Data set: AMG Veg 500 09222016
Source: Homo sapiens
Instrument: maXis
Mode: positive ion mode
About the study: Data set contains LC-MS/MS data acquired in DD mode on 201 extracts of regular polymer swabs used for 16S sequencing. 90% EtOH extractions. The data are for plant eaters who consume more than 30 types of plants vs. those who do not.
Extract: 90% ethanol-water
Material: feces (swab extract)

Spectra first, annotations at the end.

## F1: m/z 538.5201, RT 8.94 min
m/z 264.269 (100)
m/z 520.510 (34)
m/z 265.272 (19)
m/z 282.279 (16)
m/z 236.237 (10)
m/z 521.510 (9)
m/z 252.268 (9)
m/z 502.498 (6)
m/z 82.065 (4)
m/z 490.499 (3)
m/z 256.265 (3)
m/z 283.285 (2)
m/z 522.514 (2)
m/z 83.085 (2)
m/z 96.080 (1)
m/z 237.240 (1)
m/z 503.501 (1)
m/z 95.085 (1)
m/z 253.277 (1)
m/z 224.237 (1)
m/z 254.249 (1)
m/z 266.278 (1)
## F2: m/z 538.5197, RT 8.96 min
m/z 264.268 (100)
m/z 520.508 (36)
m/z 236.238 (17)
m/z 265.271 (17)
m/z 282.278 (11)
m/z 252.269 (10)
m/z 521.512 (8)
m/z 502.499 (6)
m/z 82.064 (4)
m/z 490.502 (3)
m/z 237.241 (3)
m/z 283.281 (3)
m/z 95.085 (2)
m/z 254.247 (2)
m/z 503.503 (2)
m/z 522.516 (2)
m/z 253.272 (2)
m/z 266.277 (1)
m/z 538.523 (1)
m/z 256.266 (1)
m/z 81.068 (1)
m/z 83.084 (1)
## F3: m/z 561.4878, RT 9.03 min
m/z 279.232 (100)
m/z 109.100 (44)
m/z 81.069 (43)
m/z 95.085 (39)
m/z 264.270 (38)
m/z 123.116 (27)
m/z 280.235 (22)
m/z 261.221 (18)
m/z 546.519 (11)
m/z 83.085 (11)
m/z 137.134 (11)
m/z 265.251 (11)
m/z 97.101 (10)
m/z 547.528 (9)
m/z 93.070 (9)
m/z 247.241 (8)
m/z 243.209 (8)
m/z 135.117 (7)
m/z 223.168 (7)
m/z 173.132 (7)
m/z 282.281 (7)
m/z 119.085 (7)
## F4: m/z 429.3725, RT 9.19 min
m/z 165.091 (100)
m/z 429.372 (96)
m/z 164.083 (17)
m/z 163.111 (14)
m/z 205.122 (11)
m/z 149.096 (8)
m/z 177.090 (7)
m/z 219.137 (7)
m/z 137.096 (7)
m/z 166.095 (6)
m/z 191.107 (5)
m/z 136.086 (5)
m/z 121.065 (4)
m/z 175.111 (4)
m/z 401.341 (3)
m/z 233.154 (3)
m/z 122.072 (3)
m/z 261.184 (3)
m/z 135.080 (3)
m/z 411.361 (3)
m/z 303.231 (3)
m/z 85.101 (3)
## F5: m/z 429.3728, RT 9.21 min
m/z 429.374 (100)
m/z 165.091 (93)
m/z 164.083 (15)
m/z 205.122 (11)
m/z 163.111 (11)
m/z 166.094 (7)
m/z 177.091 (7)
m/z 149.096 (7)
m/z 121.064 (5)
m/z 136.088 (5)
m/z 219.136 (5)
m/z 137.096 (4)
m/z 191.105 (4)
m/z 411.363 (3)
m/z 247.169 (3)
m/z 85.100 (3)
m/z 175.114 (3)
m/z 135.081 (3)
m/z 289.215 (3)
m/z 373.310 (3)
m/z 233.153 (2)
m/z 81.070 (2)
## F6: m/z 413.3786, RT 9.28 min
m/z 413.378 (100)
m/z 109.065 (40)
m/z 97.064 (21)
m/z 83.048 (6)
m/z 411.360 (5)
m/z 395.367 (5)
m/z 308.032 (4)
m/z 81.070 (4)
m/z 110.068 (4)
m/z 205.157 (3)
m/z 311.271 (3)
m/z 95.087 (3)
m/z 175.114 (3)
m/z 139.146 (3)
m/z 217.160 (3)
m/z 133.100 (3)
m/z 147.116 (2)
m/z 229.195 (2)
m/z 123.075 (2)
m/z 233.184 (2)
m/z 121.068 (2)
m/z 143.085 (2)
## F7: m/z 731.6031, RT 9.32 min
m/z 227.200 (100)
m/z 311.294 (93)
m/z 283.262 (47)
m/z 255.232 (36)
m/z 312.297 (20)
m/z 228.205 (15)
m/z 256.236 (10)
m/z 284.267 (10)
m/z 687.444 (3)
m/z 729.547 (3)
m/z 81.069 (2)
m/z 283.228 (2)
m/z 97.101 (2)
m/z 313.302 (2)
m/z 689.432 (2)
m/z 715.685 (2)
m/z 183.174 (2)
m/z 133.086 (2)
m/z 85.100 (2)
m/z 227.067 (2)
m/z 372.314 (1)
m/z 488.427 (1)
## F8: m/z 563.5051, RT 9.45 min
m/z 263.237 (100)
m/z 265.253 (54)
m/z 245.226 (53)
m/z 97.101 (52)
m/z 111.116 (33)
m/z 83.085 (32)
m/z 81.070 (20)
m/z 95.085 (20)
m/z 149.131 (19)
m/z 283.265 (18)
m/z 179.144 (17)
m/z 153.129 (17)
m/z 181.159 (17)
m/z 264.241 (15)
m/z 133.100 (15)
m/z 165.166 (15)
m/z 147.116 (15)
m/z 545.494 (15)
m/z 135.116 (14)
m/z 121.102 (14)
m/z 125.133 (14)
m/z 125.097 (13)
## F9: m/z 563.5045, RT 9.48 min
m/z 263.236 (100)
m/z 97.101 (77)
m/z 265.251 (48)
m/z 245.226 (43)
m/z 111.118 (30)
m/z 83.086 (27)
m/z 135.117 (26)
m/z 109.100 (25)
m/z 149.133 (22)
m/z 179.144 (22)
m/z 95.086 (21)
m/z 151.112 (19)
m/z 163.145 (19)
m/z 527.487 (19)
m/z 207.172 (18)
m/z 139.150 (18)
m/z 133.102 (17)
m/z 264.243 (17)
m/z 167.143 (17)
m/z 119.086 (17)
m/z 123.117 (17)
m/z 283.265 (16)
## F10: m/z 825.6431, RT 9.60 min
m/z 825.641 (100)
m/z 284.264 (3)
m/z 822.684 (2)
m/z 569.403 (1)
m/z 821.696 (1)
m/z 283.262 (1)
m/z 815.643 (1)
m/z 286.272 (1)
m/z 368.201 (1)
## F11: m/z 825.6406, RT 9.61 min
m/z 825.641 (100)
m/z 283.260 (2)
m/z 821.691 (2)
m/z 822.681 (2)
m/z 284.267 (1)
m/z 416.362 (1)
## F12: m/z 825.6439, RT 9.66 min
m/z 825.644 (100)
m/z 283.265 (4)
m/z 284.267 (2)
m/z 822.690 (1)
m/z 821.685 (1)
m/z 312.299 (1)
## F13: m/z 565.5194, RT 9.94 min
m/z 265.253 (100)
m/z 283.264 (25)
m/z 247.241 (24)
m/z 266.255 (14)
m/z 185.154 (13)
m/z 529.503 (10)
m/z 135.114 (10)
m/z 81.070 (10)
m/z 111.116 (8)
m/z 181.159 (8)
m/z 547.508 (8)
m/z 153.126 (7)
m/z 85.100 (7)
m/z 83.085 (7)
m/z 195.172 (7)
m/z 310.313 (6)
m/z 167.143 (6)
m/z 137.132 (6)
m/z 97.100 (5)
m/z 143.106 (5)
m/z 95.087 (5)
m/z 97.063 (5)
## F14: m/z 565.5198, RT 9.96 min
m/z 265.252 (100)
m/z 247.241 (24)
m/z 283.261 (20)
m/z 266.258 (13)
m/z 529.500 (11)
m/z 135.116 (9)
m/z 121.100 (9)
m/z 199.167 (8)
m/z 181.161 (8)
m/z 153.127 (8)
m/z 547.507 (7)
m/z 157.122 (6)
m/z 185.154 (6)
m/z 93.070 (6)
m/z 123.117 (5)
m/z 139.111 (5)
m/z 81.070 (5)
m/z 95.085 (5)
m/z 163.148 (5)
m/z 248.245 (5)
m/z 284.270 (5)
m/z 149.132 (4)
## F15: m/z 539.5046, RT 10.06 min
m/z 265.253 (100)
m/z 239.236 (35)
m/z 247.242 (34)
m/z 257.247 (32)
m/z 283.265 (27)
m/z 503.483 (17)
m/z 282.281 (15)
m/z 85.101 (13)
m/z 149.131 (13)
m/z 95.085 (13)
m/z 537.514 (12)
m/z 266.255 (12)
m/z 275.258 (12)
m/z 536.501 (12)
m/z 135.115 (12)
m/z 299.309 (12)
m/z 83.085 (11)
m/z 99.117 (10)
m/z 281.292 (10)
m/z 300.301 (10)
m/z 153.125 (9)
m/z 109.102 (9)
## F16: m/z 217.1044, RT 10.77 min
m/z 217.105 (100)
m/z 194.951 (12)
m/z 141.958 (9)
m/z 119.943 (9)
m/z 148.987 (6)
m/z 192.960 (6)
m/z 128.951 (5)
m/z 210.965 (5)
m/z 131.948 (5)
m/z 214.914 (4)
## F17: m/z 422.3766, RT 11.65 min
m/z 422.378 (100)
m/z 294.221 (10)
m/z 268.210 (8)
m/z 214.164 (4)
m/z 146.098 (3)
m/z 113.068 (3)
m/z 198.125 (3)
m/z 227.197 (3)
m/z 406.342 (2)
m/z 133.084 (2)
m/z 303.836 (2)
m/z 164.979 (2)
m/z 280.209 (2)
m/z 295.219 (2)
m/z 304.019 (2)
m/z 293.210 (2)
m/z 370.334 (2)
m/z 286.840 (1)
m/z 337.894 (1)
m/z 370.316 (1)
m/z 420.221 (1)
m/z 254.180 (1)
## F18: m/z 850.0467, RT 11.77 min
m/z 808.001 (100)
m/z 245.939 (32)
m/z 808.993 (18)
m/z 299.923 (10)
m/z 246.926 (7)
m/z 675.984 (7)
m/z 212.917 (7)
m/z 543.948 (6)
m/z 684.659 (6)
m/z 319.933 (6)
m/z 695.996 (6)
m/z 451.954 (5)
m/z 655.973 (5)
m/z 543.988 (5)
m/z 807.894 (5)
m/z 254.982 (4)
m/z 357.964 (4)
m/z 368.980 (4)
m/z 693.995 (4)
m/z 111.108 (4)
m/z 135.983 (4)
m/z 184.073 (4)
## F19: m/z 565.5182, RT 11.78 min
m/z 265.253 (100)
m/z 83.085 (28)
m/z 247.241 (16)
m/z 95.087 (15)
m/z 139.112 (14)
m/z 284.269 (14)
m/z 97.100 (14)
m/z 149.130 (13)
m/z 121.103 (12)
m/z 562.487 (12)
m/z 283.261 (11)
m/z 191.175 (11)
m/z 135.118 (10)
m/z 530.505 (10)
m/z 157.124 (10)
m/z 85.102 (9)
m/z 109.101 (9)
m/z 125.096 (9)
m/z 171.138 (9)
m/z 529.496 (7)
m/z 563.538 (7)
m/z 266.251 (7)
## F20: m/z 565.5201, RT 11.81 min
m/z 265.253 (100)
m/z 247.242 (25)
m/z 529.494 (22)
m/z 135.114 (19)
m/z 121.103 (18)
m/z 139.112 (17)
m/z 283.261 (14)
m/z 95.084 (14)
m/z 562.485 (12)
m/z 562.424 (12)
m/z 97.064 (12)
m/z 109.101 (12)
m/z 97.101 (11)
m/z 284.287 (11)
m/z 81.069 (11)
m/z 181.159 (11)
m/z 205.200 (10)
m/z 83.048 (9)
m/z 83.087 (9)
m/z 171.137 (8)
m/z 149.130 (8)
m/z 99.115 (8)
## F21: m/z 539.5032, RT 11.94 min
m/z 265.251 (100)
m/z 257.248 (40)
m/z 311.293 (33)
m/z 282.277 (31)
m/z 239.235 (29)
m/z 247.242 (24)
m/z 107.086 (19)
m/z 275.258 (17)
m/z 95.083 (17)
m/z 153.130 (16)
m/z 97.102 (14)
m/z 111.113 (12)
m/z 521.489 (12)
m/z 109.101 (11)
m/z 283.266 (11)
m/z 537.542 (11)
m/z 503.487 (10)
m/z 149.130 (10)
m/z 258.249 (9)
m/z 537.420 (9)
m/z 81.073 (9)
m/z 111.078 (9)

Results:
F1 (538.5201): ceramide; Cer 18:1;O2/16:0; C34H67NO3; [M+H]+.
F2 (538.5197): Level 3: Cer 18:1;O2/16:0 | C34H67NO3 | [M+H]+.
F3 (561.4878): Best ion formula, uncertain: C36H65O4+.
F4 (429.3725): Composition C29H49O2+; not identified further.
F5 (429.3728): Likely formula C29H48O2 ([M+H]+, ion C29H49O2+). Likely class: Prenol lipids.
Structure candidates for C29H48O2 [M+H]+, most likely first: 30% C=C(C)CCCC(C)CCCC(C)CCCC1(C)CCc2c(C)c(O)c(C)c(C)c2O1; 3% C=C(C)C(CCC(C)CCCC(C)C)CCC1(C)CCc2c(C)c(O)c(C)c(C)c2O1; 67% not listed
F6 (413.3786): Assigned ions: 395.367 C29H47+, 109.065 C7H9O+, 97.064 C6H9O+, 83.048 C5H7O+. Composition C29H49O+; not identified further. Likely class: Steroids and steroid derivatives.
Structure candidates for C29H48O [M+H]+, most likely first: 10% CCC1CC2=CC(=O)CCC2(C)C2CCC3(C)C(C(C)CCCC(C)C)CCC3C12; 7% CC(C)C(C)CCC(C)C1CCC2C3C(C)CC4=CC(=O)CCC4(C)C3CCC12C; 6% CC(C)CCCC(C)C1CCC2C3C(CCC12C)C1(C)CCC(=O)C=C1CC3(C)C; 77% not listed
F7 (731.6031): Unassigned.
F8 (563.5051): Composition C36H67O4+; not identified further.
F9 (563.5045): Composition C36H67O4+; not identified further. Likely class: Fatty Acyls.
F10 (825.6431): Unassigned.
F11 (825.6406): No annotation.
F12 (825.6439): Unknown.
F13 (565.5194): Peaks explained: 283.264 C18H35O2+, 265.253 C18H33O+, 247.241 C18H31+, 185.154 C11H21O2+. Composition C36H69O4+; not identified further.
F14 (565.5198): Assigned ions: 265.252 C18H33O+, 247.241 C18H31+, 135.116 C10H15+. Composition C36H69O4+; not identified further. Likely class: Fatty Acyls.
F15 (539.5046): Composition C34H67O4+; not identified further. Likely class: Fatty Acyls.
F16 (217.1044): No confident match or formula.
F17 (422.3766): No confident match or formula.
F18 (850.0467): No confident match or formula.
F19 (565.5182): Peaks explained: 265.253 C18H33O+, 83.085 C6H11+. Composition C36H69O4+; not identified further.
F20 (565.5201): Peaks explained: 265.253 C18H33O+, 247.242 C18H31+, 139.112 C9H15O+, 109.101 C8H13+, 97.101 C7H13+, 97.064 C6H9O+. Composition C36H69O4+; not identified further. Likely class: Fatty Acyls.
F21 (539.5032): Composition C34H67O4+; not identified further. Likely class: Fatty Acyls.
